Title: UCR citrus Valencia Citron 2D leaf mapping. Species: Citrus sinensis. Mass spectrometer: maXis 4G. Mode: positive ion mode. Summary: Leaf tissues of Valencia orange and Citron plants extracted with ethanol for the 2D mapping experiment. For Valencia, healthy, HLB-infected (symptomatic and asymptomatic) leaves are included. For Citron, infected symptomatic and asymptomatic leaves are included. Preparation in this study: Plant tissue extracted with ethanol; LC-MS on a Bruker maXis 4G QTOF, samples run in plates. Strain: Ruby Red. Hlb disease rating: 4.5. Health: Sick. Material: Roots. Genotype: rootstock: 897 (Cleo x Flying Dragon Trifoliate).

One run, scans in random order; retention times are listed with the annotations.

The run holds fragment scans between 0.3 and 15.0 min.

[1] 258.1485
very strong (above 70% of base peak) | 202.0863 [C12H12NO2+] / 258.1488 [C16H20NO2+ precursor]
strong (30-70%) | 172.0751 [C11H10NO+]
medium (10-30%) | 144.0803 [C10H10N+]
weak (below 10%) | 203.0901 / 173.0789 / 229.0499
Annotation: Ion C16H20NO2+, likely [M+H]+ of C16H19NO2; structure open. Class: Quinolines and derivatives. It comes off at 377 s.
Ranked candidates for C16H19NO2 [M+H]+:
4-methoxy-1-methyl-3-(3-methylbut-2-enyl)quinolin-2-one, COc1c(CC=C(C)C)c(=O)n(C)c2ccccc12, p=0.31
something else, p=0.69

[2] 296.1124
very strong (above 70% of base peak) | 160.0751 [C10H10NO+]
strong (30-70%) | 278.1018 [C14H16NO5+] / 178.0855 [C10H12NO2+] / 296.1122 [C14H18NO6+ precursor] / 236.0896 [C12H14NO4+]
medium (10-30%) | 250.1092 [C13H16NO4+] / 279.1061 / 206.0830 / 190.0838 / 222.1190 / 161.0733
weak (below 10%) | 268.1127 / 284.0532 / 265.0675 / 179.0885 / 237.0293 / 217.0485 [C12H9O4+] / 163.0429
Annotation: Ion C14H18NO6+, likely [M+H]+ of C14H17NO6; structure open. It comes off at 165 s.
Ranked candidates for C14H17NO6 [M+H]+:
Metalaxyl-M-TP CGA108906, COCC(=O)N(c1c(C)cccc1C(=O)O)C(C)C(=O)O, p=0.24
something else, p=0.76

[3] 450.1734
very strong (above 70% of base peak) | 450.1721 [C20H29NNaO9+ precursor] / 288.1194 [C14H19NNaO4+]
medium (10-30%) | 289.1292 [C13H21O7+] / 113.0182
weak (below 10%) | 432.4785 / 266.9564 / 114.0236 / 170.0951 / 172.9361 / 288.0331 / 159.0442 / 296.1143 / 148.0412 / 207.0824
Annotation: Ion C20H29NNaO9+, likely [M+Na]+ of C20H29NO9; structure open. It comes off at 179 s.

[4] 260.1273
very strong (above 70% of base peak) | 243.1002 [C15H15O3+]
medium (10-30%) | 189.0537 [C11H9O3+] / 244.1043 / 201.0540 [C12H9O3+]
weak (below 10%) | 131.0485 [C9H7O+] / 173.0594 [C11H9O2+] / 187.0388 [C11H7O3+] / 175.0379 [C10H7O3+] / 159.0430 / 213.0535 / 229.0481
Annotation: Ion formula C15H18NO3+; adduct and structure open. It comes off at 363 s.

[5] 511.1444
very strong (above 70% of base peak) | 245.0802 [C14H13O4+]
medium (10-30%) | 493.1323 [C23H25O12+] / 175.0388 [C10H7O3+] / 246.0841 / 227.0702 [C14H11O3+]
weak (below 10%) | 127.0367 / 273.0741 [C15H13O5+] / 203.0695 [C12H11O3+] / 281.0748 / 187.0373 [C11H7O3+] / 176.0432 / 145.0489 [C6H9O4+] / 494.1371 / 231.0489
Annotation: Ion C23H27O13+, likely [M+H]+ of C23H26O13; structure open. It comes off at 172 s.
Ranked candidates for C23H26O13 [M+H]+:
CC1(C)Oc2ccc3ccc(=O)oc3c2C(O)C1OC1OC(COC(=O)CC(=O)O)C(O)C(O)C1O (in silico), p=0.14
something else, p=0.86

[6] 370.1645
very strong (above 70% of base peak) | 134.0597 [C8H8NO+]
strong (30-70%) | 370.1677 [C21H24NO5+ precursor] / 218.1180 [C13H16NO2+]
medium (10-30%) | 152.0710 [C8H10NO2+] / 161.0938
weak (below 10%) | 201.0926 [C13H13O2+] / 119.0504 [C8H7O+] / 146.0682 / 314.0990 [C17H16NO5+] / 133.1011 [C10H13+] / 153.0535 [C8H9O3+] / 161.0631 / 116.0485 [C8H6N+] / 145.0646 [C10H9O+] / 188.0013 / 107.0501 [C7H7O+] / 86.0610 [C4H8NO+] / 213.0965
Annotation: Ion formula C21H24NO5+; adduct and structure open. It comes off at 415 s.

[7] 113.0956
very strong (above 70% of base peak) | 113.0951 [C7H13O+ precursor]
medium (10-30%) | 95.0840 [C7H11+]
weak (below 10%) | 98.0269 / 100.9422
Annotation: Ion C7H13O+, likely [M+H]+ of C7H12O; structure open. It comes off at 91 s.
Ranked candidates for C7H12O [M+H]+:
2-methylcyclohexanone, CC1CCCCC1=O, p=0.38
5-Methyl-5-hexen-2-one, C=C(C)CCC(C)=O, p=0.05
2-ethyl-4-methylideneoxolane, C=C1COC(CC)C1, p=0.03
something else, p=0.54

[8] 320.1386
very strong (above 70% of base peak) | 320.1395 [C19H18N3O2+ precursor] / 263.1162 [C17H15N2O+]
strong (30-70%) | 150.0536 [C8H8NO2+] / 130.0637 [C9H8N+]
medium (10-30%) | 191.0817 [C10H11N2O2+] / 232.0937
weak (below 10%) | 264.1230 / 281.0834 / 257.1389 / 205.0971 [C11H13N2O2+] / 248.0924 / 236.1007 / 151.0608 / 314.9079 / 256.1353 / 149.8551 / 220.0937 / 280.8733
Annotation: Ion C19H18N3O2+, likely [M+H]+ of C19H17N3O2; structure open. It comes off at 245 s.

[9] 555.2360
very strong (above 70% of base peak) | 487.1724 [C29H27O7+] / 245.0804 [C14H13O4+]
strong (30-70%) | 313.1422 [C19H21O4+] / 488.1798
medium (10-30%) | 257.0797 [C15H13O4+] / 499.1740 [C30H27O7+] / 431.1146 [C25H19O7+] / 314.1416 / 555.2368 [C34H35O7+ precursor]
weak (below 10%) | 203.0346 [C11H7O4+] / 253.0842 [C16H13O3+] / 489.1802 / 246.0851 / 500.1776 / 271.0950 [C16H15O4+] / 189.0562 / 243.0993 [C15H15O3+] / 258.0829
Annotation: Ion C34H35O7+, likely [M+H]+ of C34H34O7; structure open. It comes off at 573 s.

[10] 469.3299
very strong (above 70% of base peak) | 469.3313 [C30H45O4+ precursor]
strong (30-70%) | 451.3203 [C30H43O3+] / 381.2786 [C26H37O2+] / 433.3088 [C30H41O2+]
medium (10-30%) | 386.1932 / 295.2420 [C22H31+] / 133.1032 / 189.1652 [C14H21+] / 159.1171 [C12H15+] / 452.3249 / 201.1658 / 434.3110 / 109.1003 [C8H13+] / 377.1894 / 333.2545 [C25H33+] / 119.0879 / 187.1484 [C14H19+] / 199.1439
Annotation: Ion formula C30H45O4+; adduct and structure open. It comes off at 436 s.
Ranked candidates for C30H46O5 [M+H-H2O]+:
11-Anhydro-16-oxoalisol A, CC(CC(O)C(O)C(C)(C)O)C1=C2C=CC3C4(C)CCC(=O)C(C)(C)C4CCC3(C)C2(C)CC1=O, p=0.30
something else, p=0.70

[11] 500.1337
very strong (above 70% of base peak) | 500.1349 [C28H22NO8+ precursor] / 259.0946 [C15H15O4+] / 273.0627
strong (30-70%) | 272.0554 [C14H10NO5+]
medium (10-30%) | 260.0983 / 243.1004 [C15H15O3+] / 244.0623 [C13H10NO4+] / 189.0549 [C11H9O3+] / 274.0673
weak (below 10%) | 217.0495 [C12H9O4+] / 245.0644 / 205.0476 [C11H9O4+] / 275.0672 / 213.0544 [C13H9O3+] / 384.1134 / 393.1140 [C26H17O4+] / 229.0887 / 199.0702
Annotation: Ion C28H22NO8+, likely [M+H]+ of C28H21NO8; structure open. It comes off at 368 s.
Ranked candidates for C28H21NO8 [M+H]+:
COc1cc(O)c2c(=O)c3ccc(O)c(OC4=CC(C)(C)Oc5ccc6ccc(=O)oc6c54)c3[nH]c2c1 (in silico), p=0.06
Cn1c2cc(O)cc(O)c2c(=O)c2ccc3c(c21)OCC(C)(C=Cc1c(O)ccc2ccc(=O)oc12)O3 (in silico), p=0.04
something else, p=0.90

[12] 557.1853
very strong (above 70% of base peak) | 245.0791 [C14H13O4+]
strong (30-70%) | 407.1324 [C20H23O9+]
medium (10-30%) | 175.0384 [C10H7O3+] / 203.0701 [C12H11O3+] / 227.0718 [C14H11O3+] / 408.1330 / 263.0956
weak (below 10%) | 246.0851 / 187.0391 [C11H7O3+] / 273.0755 [C15H13O5+] / 555.1710 / 204.0736 / 145.0521 / 175.0980 / 409.1388 / 407.0666 / 264.0942
Annotation: Ion C25H33O14+, likely [M+H]+ of C25H32O14; structure open. It comes off at 138 s.
Ranked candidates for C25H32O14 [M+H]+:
CC1(C)Oc2ccc3ccc(=O)oc3c2C(OC2OCC(O)C(O)C2O)C1OC1OC(CO)C(O)C(O)C1O (in silico), p=0.09
CC1(C)Oc2ccc3ccc(=O)oc3c2C(O)C1OC1OC(COC2OCC(O)(CO)C2O)C(O)C(O)C1O, p=0.07
CC(C)(OC1OC(COC2OCC(O)(CO)C2O)C(O)C(O)C1O)C1Oc2ccc3ccc(=O)oc3c2C1O, p=0.05
something else, p=0.79

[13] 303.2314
very strong (above 70% of base peak) | 201.1632 [C15H21+]
strong (30-70%) | 145.1032 / 159.1155 [C12H15+]
medium (10-30%) | 173.1316 [C13H17+] / 290.0752 / 81.0726 / 291.0775 / 109.1015 [C8H13+] / 133.1018 [C10H13+]
weak (below 10%) | 83.0844 [C6H11+] / 106.0507 / 202.1682 / 131.0825 / 103.0630 / 213.0583 / 105.0671 / 168.0472 / 93.0679
Annotation: Ion formula C20H31O2+; adduct and structure open. It comes off at 474 s.

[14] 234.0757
very strong (above 70% of base peak) | 234.0766 [C12H12NO4+ precursor]
medium (10-30%) | 174.0533 [C10H8NO2+] / 188.0706 [C11H10NO2+] / 172.0759 [C11H10NO+]
weak (below 10%) | 189.0781 / 190.0829 / 146.0588 [C9H8NO+] / 175.0610 / 160.0758 [C10H10NO+] / 144.0786 / 162.0547 [C9H8NO2+] / 132.0824 / 212.0662 / 105.0321 [C7H5O+] / 143.0719 / 144.0457 [C9H6NO+] / 159.0652 / 176.0632
Annotation: Ion C12H12NO4+, likely [M+H]+ of C12H11NO4; structure open. It comes off at 81 s.

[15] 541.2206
very strong (above 70% of base peak) | 473.1602 [C28H25O7+]
strong (30-70%) | 313.1434 [C19H21O4+] / 245.0824 [C14H13O4+] / 257.0795 [C15H13O4+] / 485.1570 [C29H25O7+]
medium (10-30%) | 417.1001 [C24H17O7+] / 541.2208 [C33H33O7+ precursor] / 246.0830 / 297.2418 / 474.1609 / 203.0305 / 215.0337 [C12H7O4+] / 349.0568 / 239.0679 [C15H11O3+]
weak (below 10%) | 229.0512 [C13H9O4+] / 507.9963 / 486.1621 / 311.1217
Annotation: Ion C33H33O7+, likely [M+H]+ of C33H32O7; structure open. It comes off at 505 s.

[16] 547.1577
very strong (above 70% of base peak) | 285.0731
strong (30-70%) | 240.1036
medium (10-30%) | 286.0758 / 207.0659 [C11H11O4+]
weak (below 10%) | 213.0433 / 321.1421 / 383.1667 [C26H23O3+] / 241.1052 / 463.1385 / 463.6577 / 426.0075 / 528.1886 / 118.0627 / 429.3286 / 160.0804 / 202.0455 / 229.0861 [C14H13O3+] / 538.5037
Annotation: Ion C28H28NaO10+, likely [2M+Na]+ of C14H14O5; structure open. Class: Coumarins and derivatives. Another ion of the same compound would help confirm this. It comes off at 162 s.

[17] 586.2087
very strong (above 70% of base peak) | 286.0686
strong (30-70%) | 285.0613 [C12H13O8+] / 342.1339 [C19H20NO5+] / 586.2104 [C33H32NO9+ precursor]
medium (10-30%) | 341.1264 / 274.0690 [C14H12NO5+] / 287.0682 / 343.1362
weak (below 10%) | 271.0439 [C11H11O8+] / 356.1461 / 284.7809 / 257.0630 [C11H13O7+] / 325.0534 [C14H13O9+] / 231.8302 / 342.0736 / 341.0969 / 242.0451 / 494.8251
Annotation: Ion C33H32NO9+, likely [M+H]+ of C33H31NO9; structure open. Class: Quinolines and derivatives. It comes off at 409 s.

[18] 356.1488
very strong (above 70% of base peak) | 134.0591 [C8H8NO+]
strong (30-70%) | 356.1492 [C20H22NO5+ precursor] / 218.1172 [C13H16NO2+] / 152.0699 [C8H10NO2+]
medium (10-30%) | 205.0873 [C12H13O3+]
weak (below 10%) | 135.0623 / 349.0594 / 219.1219 / 121.0284 [C7H5O2+] / 313.1408 [C19H21O4+] / 354.1342 / 161.0943 / 143.0880 / 163.1491 / 331.0411 / 107.0524 / 257.0835 / 151.0603
Annotation: Ion C20H22NO5+, likely [M+H]+ of C20H21NO5; structure open. It comes off at 424 s.

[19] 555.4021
very strong (above 70% of base peak) | 555.4034 [C35H55O5+ precursor]
strong (30-70%) | 381.2799 [C26H37O2+] / 363.2644 / 435.3256 [C30H43O2+] / 483.3451 [C31H47O4+] / 338.1042 / 453.3339 [C30H45O3+]
medium (10-30%) | 310.1054 / 537.3886 [C35H53O4+] / 382.2781 / 484.3509 / 201.1664 / 133.1002 [C10H13+] / 161.0929 / 175.1471 [C13H19+] / 364.2733 / 215.1775 [C16H23+] / 436.3268
Annotation: Ion formula C35H55O5+; adduct and structure open. It comes off at 520 s.
